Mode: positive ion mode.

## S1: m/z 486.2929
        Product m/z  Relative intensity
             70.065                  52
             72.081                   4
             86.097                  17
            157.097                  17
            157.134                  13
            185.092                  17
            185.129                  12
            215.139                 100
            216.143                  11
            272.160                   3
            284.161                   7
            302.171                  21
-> Ion C22H40N5O7+, likely [M+H]+ of C22H39N5O7; structure open. (p = 1.00). tR 141 s.
Structure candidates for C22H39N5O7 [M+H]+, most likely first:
  6% CC(C)CC(NC(=O)C(C)N)C(=O)NC(CO)C(=O)N1CCCC1C(=O)NC(C(=O)O)C(C)C (in silico)
  6% CC(C)CC(N)C(=O)NC(C)C(=O)NC(CO)C(=O)N1CCCC1C(=O)NC(C(=O)O)C(C)C (in silico)
  88% other

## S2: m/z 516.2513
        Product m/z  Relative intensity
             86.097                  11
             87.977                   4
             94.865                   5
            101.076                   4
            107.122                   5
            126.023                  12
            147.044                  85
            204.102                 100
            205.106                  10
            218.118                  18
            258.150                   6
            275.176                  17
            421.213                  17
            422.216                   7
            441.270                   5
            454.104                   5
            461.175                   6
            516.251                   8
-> No annotation. tR 179 s.

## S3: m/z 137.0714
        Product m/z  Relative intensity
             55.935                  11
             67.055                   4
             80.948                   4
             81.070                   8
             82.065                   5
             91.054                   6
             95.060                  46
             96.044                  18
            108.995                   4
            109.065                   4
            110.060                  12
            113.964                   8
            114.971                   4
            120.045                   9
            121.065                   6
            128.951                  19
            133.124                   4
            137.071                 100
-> Ion formula C7H9N2O+; adduct and structure open. (p = 0.91). tR 81 s.

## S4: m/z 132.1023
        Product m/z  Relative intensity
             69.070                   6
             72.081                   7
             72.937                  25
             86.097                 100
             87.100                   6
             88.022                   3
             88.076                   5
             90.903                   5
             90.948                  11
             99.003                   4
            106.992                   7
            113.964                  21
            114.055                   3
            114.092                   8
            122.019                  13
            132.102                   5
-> Ion C6H14NO2+, likely [M+H]+ of C6H13NO2; structure open. (p = 0.98). tR 128 s.
Structure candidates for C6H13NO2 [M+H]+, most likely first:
  29% Leucine, CC(C)CC(N)C(=O)O
  12% Isoleucine, CCC(C)C(N)C(=O)O
  5% Norleucine, CCCCC(N)C(=O)O
  54% other

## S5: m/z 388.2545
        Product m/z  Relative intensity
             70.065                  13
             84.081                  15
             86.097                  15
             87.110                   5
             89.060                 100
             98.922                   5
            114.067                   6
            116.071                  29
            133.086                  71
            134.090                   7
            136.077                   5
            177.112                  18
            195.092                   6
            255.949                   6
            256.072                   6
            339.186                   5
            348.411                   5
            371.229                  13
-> Ion formula C16H38NO9+; adduct and structure open. (p = 0.99). tR 142 s.

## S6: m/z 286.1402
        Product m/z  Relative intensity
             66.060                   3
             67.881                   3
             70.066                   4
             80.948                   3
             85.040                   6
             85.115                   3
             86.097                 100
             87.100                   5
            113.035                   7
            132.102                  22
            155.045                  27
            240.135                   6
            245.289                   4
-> Ion C12H20N3O5+, likely [M+H]+ of C12H19N3O5; structure open. (p = 0.93). tR 92 s.
Structure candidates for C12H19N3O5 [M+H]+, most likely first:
  26% CC(C)CC(NC(=O)CCC1NC(=O)NC1=O)C(=O)O
  74% other

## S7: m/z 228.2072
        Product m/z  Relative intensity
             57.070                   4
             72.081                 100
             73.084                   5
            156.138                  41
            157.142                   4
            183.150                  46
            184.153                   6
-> Ion formula C12H26N3O+; adduct and structure open. (p = 0.92). tR 189 s.

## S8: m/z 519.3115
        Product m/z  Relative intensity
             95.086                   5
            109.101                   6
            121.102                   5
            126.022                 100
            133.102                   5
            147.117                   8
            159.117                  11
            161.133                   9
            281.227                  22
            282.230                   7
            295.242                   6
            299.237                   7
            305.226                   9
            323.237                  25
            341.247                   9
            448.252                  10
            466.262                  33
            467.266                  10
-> Ion C25H47N2O7S+, likely [M+NH4]+ of C25H43NO7S; structure open. (p = 0.95). tR 183 s.
Structure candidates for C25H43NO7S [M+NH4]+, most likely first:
  16% CC(CC(=O)NCCS(=O)(=O)O)C1CCC2C3C(O)CC4CC(O)CCC4(C)C3CC(O)C12C
  12% CC(CC(=O)NCCS(=O)(=O)O)C1CCC2C3C(O)C(O)C4CC(O)CCC4(C)C3CCC12C (in silico)
  4% CC12CCC(O)CC1CC(O)C1C2CC(O)C2(C)C(CCCC(=O)NCCS(=O)(=O)O)CCC12
  68% other

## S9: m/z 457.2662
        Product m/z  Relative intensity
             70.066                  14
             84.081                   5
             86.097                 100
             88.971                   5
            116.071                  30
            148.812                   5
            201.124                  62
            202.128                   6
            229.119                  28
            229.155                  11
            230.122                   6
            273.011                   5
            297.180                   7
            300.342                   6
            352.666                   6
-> Ion C21H37N4O7+, likely [M+H]+ of C21H36N4O7; structure open. (p = 0.98). tR 170 s.

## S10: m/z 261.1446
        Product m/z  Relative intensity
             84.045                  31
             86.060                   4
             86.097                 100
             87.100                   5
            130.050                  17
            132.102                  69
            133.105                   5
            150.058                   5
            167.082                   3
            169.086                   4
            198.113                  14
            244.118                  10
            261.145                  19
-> [M+H]+ of gamma-Glutamylleucine (C11H20N2O5); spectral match. CC(C)CC(NC(=O)CCC(N)C(=O)O)C(=O)O Stereochemistry is not determined. tR 69 s.

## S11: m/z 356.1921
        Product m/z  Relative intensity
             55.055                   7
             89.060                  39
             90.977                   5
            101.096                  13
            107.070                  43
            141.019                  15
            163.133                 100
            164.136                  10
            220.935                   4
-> Ion C14H30NO9+, likely [M+NH4]+ of C14H26O9; structure open. (p = 0.99). tR 159 s.
Structure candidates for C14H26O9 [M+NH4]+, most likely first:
  22% CCCCOCCOCCOC1OC(C(=O)O)C(O)C(O)C1O (in silico)
  78% other

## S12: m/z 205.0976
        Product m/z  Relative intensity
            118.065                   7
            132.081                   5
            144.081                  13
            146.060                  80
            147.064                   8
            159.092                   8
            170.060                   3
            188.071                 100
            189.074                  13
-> Putatively Tryptophan (C11H12N2O2, [M+H]+): c1cccc2[nH]cc(CC(N)C(=O)O)c12 The isomer O=C(O)CNCc1c[nH]c2ccccc12 fits about as well. tR 69 s.

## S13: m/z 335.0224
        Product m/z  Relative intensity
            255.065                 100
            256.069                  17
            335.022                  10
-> Ion C15H11O7S+, likely [M+H]+ of C15H10O7S; structure open. (p = 0.99). tR 179 s.
Structure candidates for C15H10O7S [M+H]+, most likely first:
  19% Daidzein 4'-sulfate, O=c1c(-c2ccc(OS(=O)(=O)O)cc2)coc2cc(O)ccc12
  6% [3-(4-hydroxyphenyl)-4-oxochromen-7-yl] hydrogen sulfate, O=c1c(-c2ccc(O)cc2)coc2cc(OS(=O)(=O)O)ccc12
  75% other

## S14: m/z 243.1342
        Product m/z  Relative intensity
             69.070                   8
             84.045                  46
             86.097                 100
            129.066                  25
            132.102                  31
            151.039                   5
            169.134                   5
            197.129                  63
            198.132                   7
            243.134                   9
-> Ion C11H19N2O4+, likely [M+H]+ of C11H18N2O4; structure open. (p = 0.82). tR 130 s.
Structure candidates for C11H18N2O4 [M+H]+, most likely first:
  7% 3-(5-butan-2-yl-3,6-dioxopiperazin-2-yl)propanoic acid, CCC(C)C1NC(=O)C(CCC(=O)O)NC1=O
  6% PyroglutamylIsoleucine, CCC(C)C(NC(=O)C1CCC(=O)N1)C(=O)O
  5% Pyroglutamylleucine, CC(C)CC(NC(=O)C1CCC(=O)N1)C(=O)O
  82% other

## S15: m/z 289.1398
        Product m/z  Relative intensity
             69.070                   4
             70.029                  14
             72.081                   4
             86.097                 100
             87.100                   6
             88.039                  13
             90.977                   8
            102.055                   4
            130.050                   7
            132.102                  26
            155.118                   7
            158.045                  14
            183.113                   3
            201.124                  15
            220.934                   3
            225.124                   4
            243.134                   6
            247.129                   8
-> Ion C12H21N2O6+, likely [M+H]+ of C12H20N2O6; structure open. (p = 0.99). tR 125 s.

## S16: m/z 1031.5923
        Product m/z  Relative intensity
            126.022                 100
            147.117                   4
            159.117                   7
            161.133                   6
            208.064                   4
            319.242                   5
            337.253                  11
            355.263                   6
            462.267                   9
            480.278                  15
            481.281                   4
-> Ion formula C52H91N2O14S2+; adduct and structure open. (p = 1.00). tR 197 s.
Structure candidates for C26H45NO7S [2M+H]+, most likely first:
  30% taurohyocholic acid, CC(CCC(=O)NCCS(=O)(=O)O)C1CCC2C3C(O)C(O)C4CC(O)CCC4(C)C3CCC12C
  70% other

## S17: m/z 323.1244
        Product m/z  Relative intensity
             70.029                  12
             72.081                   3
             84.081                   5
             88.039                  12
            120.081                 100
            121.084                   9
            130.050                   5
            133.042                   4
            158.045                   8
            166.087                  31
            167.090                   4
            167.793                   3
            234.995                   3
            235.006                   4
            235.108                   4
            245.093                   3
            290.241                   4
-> Ion C15H19N2O6+, likely [M+H]+ of C15H18N2O6; structure open. Likely class: Carboxylic acids and derivatives. (p = 0.99). tR 149 s.
Structure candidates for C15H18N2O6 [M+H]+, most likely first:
  21% CC(=O)NC(CC(=O)O)C(=O)NC(Cc1ccccc1)C(=O)O (in silico)
  79% other

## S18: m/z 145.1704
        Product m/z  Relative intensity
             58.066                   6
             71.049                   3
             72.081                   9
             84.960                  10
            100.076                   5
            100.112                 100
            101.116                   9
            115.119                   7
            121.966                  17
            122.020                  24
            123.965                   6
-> Ion C8H21N2+, likely [M+H]+ of C8H20N2; structure open. Likely class: Organonitrogen compounds. (p = 0.91). tR 150 s.
Structure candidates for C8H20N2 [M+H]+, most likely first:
  22% N,N'-diethylbutane-1,4-diamine, CCNCCCCNCC
  78% other

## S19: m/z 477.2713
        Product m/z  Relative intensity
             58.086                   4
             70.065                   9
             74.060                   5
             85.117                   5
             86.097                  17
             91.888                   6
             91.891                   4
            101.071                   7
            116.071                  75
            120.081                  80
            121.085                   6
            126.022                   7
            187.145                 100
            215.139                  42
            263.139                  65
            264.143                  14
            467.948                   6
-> Ion C24H37N4O6+, likely [M+H]+ of C24H36N4O6; structure open. (p = 0.98). tR 171 s.
Structure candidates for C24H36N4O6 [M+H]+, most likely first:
  19% CCC(C)C(NC(=O)C(N)C(C)O)C(=O)NC(Cc1ccccc1)C(=O)N1CCCC1C(=O)O (in silico)
  3% CC(C)CC(NC(=O)C(N)C(C)O)C(=O)NC(Cc1ccccc1)C(=O)N1CCCC1C(=O)O (in silico)
  78% other

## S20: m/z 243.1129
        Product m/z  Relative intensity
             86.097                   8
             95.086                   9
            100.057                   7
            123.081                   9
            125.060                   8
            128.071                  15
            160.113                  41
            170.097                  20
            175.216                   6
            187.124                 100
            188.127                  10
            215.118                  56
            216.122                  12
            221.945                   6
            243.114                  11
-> Ion formula C14H15N2O2+; adduct and structure open. (p = 0.99). tR 154 s.

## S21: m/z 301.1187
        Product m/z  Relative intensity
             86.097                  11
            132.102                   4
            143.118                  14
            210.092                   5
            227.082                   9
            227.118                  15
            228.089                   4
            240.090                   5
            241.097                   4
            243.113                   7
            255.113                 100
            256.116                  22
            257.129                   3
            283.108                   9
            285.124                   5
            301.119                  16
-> Ion C16H17N2O4+, likely [M+H]+ of C16H16N2O4; structure open. (p = 0.91). tR 157 s.

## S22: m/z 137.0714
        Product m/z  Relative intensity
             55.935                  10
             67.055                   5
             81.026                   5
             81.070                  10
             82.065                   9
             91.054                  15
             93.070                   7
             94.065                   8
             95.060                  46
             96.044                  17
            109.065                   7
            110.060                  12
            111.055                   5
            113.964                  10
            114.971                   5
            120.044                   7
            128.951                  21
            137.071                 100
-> Ion formula C7H9N2O+; adduct and structure open. (p = 0.91). tR 113 s.

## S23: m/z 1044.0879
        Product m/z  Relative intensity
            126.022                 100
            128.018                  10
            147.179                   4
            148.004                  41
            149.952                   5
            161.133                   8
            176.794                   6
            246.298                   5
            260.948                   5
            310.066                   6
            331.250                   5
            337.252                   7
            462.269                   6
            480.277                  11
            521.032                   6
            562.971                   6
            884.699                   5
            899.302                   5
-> Not annotated. tR 201 s.

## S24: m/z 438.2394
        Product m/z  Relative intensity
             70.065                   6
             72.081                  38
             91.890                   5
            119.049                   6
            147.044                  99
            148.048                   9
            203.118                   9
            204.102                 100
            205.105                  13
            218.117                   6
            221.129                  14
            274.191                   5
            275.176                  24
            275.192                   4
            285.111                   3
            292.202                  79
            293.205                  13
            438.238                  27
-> Formula C25H31N3O4, ion [M+H]+. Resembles Dicoumaroyl Spermidine (O=C(C=Cc1ccc(O)cc1)NCCCCNCCCNC(=O)C=Cc1ccc(O)cc1) but not peak for peak; possibly an isomer. tR 164 s.

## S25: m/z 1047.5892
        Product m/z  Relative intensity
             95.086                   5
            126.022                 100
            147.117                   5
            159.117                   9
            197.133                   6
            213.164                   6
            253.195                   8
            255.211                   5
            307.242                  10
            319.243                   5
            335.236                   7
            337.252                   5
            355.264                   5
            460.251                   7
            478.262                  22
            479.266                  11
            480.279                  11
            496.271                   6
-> Unassigned. tR 205 s.

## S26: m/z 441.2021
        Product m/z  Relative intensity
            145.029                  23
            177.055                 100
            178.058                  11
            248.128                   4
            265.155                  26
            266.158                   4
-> [M+H]+ of Diferuloyl putrescine (C24H28N2O6); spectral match. COc1cc(C=CC(=O)NCCCCNC(=O)C=Cc2ccc(O)c(OC)c2)ccc1O. tR 203 s.

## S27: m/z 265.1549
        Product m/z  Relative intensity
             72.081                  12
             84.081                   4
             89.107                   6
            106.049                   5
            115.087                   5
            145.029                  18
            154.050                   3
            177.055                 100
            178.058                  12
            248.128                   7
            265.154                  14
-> [M+H]+, C14H20N2O3, COc1cc(C=CC(=O)NCCCCN)ccc1O, Feruloylputrescine [level 2]. tR 118 s.

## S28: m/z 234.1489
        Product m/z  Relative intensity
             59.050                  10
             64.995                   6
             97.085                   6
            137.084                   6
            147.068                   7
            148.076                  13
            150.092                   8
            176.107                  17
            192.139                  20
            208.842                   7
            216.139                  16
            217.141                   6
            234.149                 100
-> Ion formula C14H20NO2+; adduct and structure open. (p = 0.97). tR 181 s.

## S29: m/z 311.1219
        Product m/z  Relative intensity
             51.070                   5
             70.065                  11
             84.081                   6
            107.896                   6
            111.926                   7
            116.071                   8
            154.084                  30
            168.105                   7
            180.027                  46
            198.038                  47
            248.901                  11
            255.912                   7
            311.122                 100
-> Ion C12H20N2NaO6+, likely [M+Na]+ of C12H20N2O6; structure open. (p = 0.96). tR 131 s.

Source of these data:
Sample origin: Mus musculus
Mass spectrometer: Q Exactive
Sample: material: feces; treatment: mono-colonized with Peptostreptococcus magnus
Dataset: Mono-Colonized GF Reporter Mice
Tags: Germ-free, Mouse
